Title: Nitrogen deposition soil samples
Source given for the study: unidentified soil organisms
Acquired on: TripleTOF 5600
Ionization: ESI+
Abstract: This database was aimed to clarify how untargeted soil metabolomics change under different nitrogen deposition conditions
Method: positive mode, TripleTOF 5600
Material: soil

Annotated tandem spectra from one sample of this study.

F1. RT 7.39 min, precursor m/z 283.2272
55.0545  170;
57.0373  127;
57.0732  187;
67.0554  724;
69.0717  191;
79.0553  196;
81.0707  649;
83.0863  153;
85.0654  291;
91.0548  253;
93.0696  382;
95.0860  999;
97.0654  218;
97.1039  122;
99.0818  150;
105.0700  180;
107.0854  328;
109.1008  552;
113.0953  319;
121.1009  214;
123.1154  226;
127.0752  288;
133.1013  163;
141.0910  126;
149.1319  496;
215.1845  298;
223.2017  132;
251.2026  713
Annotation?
Composition C17H31O3+; not identified further.

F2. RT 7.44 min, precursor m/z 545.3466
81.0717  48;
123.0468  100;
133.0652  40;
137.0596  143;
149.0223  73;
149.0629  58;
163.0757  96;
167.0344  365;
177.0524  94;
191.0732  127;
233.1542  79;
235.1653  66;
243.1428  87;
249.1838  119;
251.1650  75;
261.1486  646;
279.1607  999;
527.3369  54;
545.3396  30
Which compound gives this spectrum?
C32H49O7+; most likely C32H48O7 as [M+H]+. No structure assigned.

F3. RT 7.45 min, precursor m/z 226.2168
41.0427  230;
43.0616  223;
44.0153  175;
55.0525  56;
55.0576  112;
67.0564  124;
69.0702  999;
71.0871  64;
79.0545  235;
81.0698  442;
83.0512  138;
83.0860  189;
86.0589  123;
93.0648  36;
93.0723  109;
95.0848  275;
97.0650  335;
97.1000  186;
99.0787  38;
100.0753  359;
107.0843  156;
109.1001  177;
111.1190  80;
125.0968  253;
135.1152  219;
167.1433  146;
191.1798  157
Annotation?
Composition C14H28NO+; not identified further. May be an in-source fragment.

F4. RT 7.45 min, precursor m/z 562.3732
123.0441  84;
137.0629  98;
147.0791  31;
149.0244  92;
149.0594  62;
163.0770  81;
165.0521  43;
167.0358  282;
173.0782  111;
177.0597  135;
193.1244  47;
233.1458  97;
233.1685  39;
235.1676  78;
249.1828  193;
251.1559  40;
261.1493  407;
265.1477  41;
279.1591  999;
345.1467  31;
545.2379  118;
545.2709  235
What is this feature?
Composition C32H52NO7+; not identified further. Likely class: Benzene and substituted derivatives.

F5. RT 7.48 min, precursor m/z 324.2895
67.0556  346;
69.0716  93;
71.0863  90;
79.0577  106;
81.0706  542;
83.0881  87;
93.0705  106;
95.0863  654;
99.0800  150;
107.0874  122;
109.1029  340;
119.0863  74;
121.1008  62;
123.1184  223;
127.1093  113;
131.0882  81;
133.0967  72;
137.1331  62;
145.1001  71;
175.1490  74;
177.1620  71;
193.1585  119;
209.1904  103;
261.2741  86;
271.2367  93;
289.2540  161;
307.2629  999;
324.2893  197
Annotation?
Composition C20H38NO2+; not identified further.

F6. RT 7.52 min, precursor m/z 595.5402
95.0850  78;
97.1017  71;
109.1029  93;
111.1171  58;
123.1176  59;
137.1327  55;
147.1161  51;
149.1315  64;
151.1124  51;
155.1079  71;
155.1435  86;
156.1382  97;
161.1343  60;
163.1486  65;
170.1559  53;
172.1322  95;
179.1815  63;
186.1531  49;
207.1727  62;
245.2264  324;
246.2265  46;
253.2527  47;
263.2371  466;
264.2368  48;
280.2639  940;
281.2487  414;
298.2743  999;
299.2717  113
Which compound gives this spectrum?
Composition C36H71N2O4+; not identified further.

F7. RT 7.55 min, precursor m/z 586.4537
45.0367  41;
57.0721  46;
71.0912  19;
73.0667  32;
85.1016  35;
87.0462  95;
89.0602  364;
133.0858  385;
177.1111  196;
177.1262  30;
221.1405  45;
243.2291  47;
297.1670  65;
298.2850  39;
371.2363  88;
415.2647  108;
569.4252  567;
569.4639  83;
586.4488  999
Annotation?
C29H64NO10+; most likely C29H60O10 as [M+NH4]+. No structure assigned.
Ranked candidates for C29H60O10 [M+NH4]+: CCCCCCCCCCCOCCOCCOCCOCCOCCOCCOCCOCCOCCO 0.49; not listed 0.51

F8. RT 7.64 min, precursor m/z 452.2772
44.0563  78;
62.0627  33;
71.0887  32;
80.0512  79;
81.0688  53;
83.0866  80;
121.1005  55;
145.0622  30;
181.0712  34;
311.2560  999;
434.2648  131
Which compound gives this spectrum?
LPE 16:1, C21H42NO7P, [M+H]+; lysophosphatidylethanolamine by its class-specific fragments. Double-bond position and branching are not determined.

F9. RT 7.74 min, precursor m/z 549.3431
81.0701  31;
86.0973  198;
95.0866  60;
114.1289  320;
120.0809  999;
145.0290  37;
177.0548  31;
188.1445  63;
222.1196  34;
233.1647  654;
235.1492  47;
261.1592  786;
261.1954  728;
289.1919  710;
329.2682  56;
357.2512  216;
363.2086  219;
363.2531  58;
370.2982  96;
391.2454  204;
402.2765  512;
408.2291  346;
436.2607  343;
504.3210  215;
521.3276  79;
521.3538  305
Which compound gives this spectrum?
C32H45N4O4+; most likely C32H44N4O4 as [M+H]+. No structure assigned.

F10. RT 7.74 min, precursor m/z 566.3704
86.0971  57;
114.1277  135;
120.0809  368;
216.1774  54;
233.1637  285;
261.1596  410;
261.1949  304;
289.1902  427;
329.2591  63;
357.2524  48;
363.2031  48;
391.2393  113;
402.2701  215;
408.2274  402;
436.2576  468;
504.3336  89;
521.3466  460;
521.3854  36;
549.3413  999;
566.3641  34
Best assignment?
Composition C32H48N5O4+; not identified further.

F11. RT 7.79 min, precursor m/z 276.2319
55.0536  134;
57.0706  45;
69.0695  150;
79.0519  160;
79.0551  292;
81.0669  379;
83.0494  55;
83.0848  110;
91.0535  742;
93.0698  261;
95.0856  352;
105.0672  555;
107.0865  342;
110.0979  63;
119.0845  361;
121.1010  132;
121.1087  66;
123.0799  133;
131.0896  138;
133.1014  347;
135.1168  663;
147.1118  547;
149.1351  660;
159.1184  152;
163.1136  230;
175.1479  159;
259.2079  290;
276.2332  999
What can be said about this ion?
Composition C18H30NO+; not identified further.

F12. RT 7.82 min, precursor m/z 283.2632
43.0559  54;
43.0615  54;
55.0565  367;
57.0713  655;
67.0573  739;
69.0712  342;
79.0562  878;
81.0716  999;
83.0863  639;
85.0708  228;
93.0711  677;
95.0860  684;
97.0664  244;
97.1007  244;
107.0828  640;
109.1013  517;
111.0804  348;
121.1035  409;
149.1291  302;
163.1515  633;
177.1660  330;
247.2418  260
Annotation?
Composition C18H35O2+; not identified further.

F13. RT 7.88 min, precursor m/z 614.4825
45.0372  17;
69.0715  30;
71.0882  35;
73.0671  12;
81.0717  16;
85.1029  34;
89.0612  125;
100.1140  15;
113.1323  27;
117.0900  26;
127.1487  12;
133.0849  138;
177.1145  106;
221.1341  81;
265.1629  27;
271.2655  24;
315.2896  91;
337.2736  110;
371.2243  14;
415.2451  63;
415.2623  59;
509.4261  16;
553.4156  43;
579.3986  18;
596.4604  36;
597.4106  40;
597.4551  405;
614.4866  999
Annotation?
Composition C31H68NO10+; not identified further.

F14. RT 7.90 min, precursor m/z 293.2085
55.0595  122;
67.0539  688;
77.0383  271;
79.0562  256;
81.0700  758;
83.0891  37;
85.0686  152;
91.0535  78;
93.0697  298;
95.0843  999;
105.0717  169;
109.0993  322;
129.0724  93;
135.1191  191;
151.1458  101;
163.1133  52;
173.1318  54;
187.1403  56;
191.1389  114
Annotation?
Composition C18H29O3+; not identified further.

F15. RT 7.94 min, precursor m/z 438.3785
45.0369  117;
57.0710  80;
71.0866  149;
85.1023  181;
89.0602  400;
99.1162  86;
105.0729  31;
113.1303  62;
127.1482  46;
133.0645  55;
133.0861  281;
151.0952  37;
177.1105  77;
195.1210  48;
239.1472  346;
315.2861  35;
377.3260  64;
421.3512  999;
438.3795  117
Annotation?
C23H52NO6+; most likely C23H48O6 as [M+NH4]+. No structure assigned.
Ranked candidates for C23H48O6 [M+NH4]+: 2-[2-[2-[2-(2-tridecoxyethoxy)ethoxy]ethoxy]ethoxy]ethanol, CCCCCCCCCCCCCOCCOCCOCCOCCOCCO 0.13; CC(C)CCCCCCCCCCOCCOCCOCCOCCOCCO 0.09; CCCCCCCCCCC(C)COCCOCCOCCOCCOCCO (in silico) 0.03; not listed 0.75

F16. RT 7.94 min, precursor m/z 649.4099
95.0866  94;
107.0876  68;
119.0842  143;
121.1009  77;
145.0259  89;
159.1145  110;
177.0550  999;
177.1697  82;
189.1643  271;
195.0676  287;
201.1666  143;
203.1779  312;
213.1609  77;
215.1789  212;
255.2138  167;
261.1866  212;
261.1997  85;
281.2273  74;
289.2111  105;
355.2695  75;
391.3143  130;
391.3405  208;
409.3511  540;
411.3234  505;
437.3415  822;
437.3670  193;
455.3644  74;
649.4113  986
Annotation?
C40H57O7+; most likely C40H56O7 as [M+H]+. No structure assigned.

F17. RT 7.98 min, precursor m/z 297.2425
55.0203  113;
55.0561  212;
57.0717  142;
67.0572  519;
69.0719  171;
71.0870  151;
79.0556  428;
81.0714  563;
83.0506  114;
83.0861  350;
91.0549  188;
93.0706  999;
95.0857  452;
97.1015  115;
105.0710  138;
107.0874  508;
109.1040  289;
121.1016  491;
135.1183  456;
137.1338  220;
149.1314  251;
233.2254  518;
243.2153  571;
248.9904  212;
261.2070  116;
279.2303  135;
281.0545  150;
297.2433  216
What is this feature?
Composition C18H33O3+; not identified further.

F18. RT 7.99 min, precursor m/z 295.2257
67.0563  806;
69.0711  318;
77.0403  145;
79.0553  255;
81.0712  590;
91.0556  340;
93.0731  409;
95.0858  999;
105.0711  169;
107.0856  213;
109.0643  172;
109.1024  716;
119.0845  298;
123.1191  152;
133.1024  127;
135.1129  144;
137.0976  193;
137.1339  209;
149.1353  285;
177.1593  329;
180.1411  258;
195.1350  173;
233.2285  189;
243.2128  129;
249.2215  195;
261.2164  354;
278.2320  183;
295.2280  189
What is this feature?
Composition C18H31O3+; not identified further.

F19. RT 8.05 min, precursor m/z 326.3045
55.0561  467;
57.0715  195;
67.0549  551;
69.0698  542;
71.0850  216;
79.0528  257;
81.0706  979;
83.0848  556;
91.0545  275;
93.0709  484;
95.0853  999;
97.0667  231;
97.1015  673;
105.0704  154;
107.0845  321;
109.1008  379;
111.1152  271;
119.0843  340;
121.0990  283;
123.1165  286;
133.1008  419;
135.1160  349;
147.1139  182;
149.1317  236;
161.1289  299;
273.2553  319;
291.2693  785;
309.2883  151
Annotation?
Composition C20H40NO2+; not identified further.

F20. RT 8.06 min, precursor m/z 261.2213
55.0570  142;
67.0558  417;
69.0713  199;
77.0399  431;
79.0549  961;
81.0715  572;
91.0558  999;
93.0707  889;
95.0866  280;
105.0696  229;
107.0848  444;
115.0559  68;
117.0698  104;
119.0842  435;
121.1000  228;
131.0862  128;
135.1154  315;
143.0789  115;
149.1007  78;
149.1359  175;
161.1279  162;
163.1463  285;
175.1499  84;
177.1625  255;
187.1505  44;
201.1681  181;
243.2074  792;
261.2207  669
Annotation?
Composition C18H29O+; not identified further.
